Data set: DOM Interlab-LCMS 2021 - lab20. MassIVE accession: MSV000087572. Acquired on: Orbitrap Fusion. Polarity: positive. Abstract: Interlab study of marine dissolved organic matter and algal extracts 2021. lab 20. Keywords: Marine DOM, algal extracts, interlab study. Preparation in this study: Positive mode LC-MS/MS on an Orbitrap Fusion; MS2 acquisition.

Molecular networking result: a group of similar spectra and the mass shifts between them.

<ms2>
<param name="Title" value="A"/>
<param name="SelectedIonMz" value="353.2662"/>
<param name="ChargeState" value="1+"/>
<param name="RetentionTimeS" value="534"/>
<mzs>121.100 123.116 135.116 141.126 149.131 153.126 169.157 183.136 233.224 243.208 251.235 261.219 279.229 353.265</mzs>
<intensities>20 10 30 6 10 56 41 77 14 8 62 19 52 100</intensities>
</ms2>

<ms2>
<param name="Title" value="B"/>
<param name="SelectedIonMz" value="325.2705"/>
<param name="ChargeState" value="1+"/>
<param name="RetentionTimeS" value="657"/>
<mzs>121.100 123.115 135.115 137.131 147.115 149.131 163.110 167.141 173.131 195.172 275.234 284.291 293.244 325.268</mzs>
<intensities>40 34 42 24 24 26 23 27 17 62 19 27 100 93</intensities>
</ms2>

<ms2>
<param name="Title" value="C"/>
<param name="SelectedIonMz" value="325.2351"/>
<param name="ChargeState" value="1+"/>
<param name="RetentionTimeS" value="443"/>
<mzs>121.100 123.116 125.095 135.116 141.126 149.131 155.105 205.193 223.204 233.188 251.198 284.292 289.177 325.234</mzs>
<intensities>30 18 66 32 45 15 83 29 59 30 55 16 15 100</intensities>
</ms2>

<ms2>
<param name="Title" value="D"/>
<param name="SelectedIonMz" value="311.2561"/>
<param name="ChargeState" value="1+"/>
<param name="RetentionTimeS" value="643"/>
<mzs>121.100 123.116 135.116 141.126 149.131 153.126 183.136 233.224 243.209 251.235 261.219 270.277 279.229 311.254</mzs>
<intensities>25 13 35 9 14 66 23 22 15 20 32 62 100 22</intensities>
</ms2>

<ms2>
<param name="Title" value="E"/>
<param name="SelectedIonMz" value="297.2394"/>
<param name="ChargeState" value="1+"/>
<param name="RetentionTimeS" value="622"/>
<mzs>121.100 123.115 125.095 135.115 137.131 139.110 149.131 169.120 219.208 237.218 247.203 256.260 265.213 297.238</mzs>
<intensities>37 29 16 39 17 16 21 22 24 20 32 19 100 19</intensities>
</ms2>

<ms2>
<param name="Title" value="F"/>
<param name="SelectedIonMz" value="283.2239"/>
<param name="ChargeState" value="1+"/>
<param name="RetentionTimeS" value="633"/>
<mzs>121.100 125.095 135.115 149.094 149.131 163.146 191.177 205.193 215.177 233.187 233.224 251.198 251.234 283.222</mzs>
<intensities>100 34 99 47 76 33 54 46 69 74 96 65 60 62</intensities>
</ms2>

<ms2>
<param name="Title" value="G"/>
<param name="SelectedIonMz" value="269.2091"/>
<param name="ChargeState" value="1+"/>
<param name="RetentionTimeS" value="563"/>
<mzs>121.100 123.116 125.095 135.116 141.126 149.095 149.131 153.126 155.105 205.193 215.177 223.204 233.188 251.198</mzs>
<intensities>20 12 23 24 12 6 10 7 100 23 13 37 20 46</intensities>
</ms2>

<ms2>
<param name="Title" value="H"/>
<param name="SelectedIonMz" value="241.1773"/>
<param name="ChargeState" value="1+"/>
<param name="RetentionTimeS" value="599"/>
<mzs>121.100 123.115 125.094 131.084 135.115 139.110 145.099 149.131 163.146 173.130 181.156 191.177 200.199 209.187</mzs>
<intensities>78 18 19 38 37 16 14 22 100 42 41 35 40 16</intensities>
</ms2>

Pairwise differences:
D = E +CH2 (14.017)
A = D +C2H2O (42.010)
D = F +C2H4 (28.032)
B = D +CH2 (14.014)
A = C +C2H4 (28.031)
F = H +C3H6 (42.047)
C = G +C3H4O (56.026)

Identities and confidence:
D: Fragment formulas: 279.229 C18H31O2+, 153.126 C10H17O+, 135.116 C10H15+. [M+H]+ of FA 18:2;O methyl ester, C19H34O3.
E: Composition C18H33O3+; not identified further.
A: Composition C21H37O4+; not identified further.
F: Composition C17H31O3+; not identified further.
B: Peaks explained: 293.244 C19H33O2+, 195.172 C13H23O+, 167.141 C11H19O+, 135.115 C10H15+, 123.115 C9H15+, 121.100 C9H13+. Composition C20H37O3+; not identified further.
C: Ion formula probably C19H33O4+.
H: Composition C14H25O3+; not identified further.
G: Composition C16H29O3+; not identified further.
